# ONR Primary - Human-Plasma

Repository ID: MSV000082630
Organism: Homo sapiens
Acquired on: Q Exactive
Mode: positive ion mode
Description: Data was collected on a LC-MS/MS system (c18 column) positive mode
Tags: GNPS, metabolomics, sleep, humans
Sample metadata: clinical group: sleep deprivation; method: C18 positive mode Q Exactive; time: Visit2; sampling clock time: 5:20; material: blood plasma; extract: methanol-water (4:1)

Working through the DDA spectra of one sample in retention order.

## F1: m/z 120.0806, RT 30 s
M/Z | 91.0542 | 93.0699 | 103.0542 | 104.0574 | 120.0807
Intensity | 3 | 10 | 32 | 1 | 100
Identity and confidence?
The ion is C8H10N+.
Fragment ions: m/z 120.0807 C8H10N+ precursor | m/z 103.0542 C8H7+ | m/z 93.0699 C7H9+ | m/z 91.0542 C7H7+

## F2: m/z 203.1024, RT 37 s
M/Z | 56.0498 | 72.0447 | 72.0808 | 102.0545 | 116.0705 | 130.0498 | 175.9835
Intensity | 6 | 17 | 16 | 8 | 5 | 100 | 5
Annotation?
The ion is C8H15N2O4+.
Fragment ions: m/z 130.0498 C5H8NO3+ | m/z 116.0705 C5H10NO2+ | m/z 102.0545 C4H8NO2+ | m/z 72.0808 C4H10N+ | m/z 72.0447 C3H6NO+ | m/z 56.0498 C3H6N+

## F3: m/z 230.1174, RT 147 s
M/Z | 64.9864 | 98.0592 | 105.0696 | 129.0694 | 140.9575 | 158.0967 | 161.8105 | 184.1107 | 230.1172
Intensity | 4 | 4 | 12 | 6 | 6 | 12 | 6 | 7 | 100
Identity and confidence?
The ion is C14H16NO2+.
Possible structures for C14H15NO2 [M+H]+ (probability): O=C1C=CCCN1C(=O)CCc1ccccc1: 0.16 | something else: 0.84
Fragment ions: m/z 230.1172 C14H16NO2+ precursor | m/z 158.0967 C11H12N+ | m/z 129.0694 C10H9+ | m/z 105.0696 C8H9+ | m/z 98.0592 C5H8NO+

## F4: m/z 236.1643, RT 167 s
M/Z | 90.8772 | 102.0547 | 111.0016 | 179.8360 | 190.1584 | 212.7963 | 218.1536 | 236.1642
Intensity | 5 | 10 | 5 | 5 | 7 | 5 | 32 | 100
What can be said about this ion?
The ion is C14H22NO2+.
Fragment ions: m/z 236.1642 C14H22NO2+ precursor | m/z 218.1536 C14H20NO+ | m/z 190.1584 C13H20N+ | m/z 102.0547 C4H8NO2+

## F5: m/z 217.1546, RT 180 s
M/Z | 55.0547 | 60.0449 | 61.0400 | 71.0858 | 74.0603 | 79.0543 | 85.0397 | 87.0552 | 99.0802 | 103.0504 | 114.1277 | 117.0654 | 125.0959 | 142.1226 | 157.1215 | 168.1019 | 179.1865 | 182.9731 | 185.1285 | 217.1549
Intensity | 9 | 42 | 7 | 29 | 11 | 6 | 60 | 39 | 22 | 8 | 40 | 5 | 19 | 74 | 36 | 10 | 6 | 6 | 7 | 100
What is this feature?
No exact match. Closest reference: prima-1, O=C1C2CCN(CC2)C1(CO)CO ([M+NH4]+ 203.1390), shifted by +14.0157 (+CH2). That gives C10H17NO3 ([M+NH4]+). Likely change: one more CH2 (methylated form or homolog). The formula is firmer than the structure.
Fragment ions: m/z 217.1549 C10H21N2O3+ precursor | m/z 185.1285 C9H17N2O2+ | m/z 168.1019 C9H14NO2+ | m/z 157.1215 C9H17O2+ | m/z 142.1226 C8H16NO+ | m/z 125.0959 C8H13O+ | m/z 114.1277 C7H16N+ | m/z 103.0504 C3H7N2O2+ | m/z 99.0802 C6H11O+ | m/z 87.0552 C3H7N2O+ | m/z 85.0397 C3H5N2O+ | m/z 79.0543 C6H7+ | m/z 74.0603 C3H8NO+ | m/z 71.0858 C5H11+ | m/z 60.0449 C2H6NO+ | m/z 55.0547 C4H7+

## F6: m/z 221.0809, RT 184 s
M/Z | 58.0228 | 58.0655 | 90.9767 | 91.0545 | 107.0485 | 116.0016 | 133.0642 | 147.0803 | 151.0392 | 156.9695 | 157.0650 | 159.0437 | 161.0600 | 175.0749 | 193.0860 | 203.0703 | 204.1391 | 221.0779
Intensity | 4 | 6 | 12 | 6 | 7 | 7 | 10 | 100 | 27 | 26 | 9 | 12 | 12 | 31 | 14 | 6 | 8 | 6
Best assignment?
The ion is C12H13O4+.
Fragment ions: m/z 203.0703 C12H11O3+ | m/z 193.0860 C11H13O3+ | m/z 175.0749 C11H11O2+ | m/z 161.0600 C10H9O2+ | m/z 159.0437 C10H7O2+ | m/z 157.0650 C11H9O+ | m/z 151.0392 C8H7O3+ | m/z 147.0803 C10H11O+ | m/z 133.0642 C9H9O+ | m/z 107.0485 C7H7O+ | m/z 91.0545 C7H7+

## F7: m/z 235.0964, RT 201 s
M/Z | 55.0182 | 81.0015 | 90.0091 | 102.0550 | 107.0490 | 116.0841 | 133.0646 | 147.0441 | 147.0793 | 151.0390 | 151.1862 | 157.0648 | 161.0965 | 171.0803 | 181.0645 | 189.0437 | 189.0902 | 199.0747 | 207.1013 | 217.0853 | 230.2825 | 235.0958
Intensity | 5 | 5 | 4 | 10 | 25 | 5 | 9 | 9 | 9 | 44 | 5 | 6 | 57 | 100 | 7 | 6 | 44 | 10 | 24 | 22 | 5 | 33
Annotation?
C13H15O4+; most likely C13H14O4 as [M+H]+. No structure assigned.
Fragment ions: m/z 235.0958 C13H15O4+ precursor | m/z 217.0853 C13H13O3+ | m/z 207.1013 C12H15O3+ | m/z 199.0747 C13H11O2+ | m/z 189.0902 C12H13O2+ | m/z 181.0645 C13H9O+ | m/z 171.0803 C12H11O+ | m/z 161.0965 C11H13O+ | m/z 157.0648 C11H9O+ | m/z 151.0390 C8H7O3+ | m/z 147.0793 C10H11O+ | m/z 147.0441 C9H7O2+ | m/z 133.0646 C9H9O+ | m/z 107.0490 C7H7O+ | m/z 55.0182 C3H3O+

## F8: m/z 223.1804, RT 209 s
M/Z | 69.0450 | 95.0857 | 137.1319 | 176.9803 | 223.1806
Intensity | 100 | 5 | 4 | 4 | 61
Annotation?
C13H23N2O+; most likely C13H22N2O as [M+H]+. No structure assigned.
Possible structures for C13H22N2O [M+H]+ (probability): 1-imidazol-1-yldecan-1-one, CCCCCCCCCC(=O)n1ccnc1: 0.09 | 5-imidazol-1-yl-5-methyl-2-propan-2-ylcyclohexan-1-ol, CC(C)C1CCC(C)(n2ccnc2)CC1O: 0.04 | something else: 0.87
Fragment ions: m/z 223.1806 C13H23N2O+ precursor | m/z 137.1319 C10H17+ | m/z 95.0857 C7H11+ | m/z 69.0450 C3H5N2+
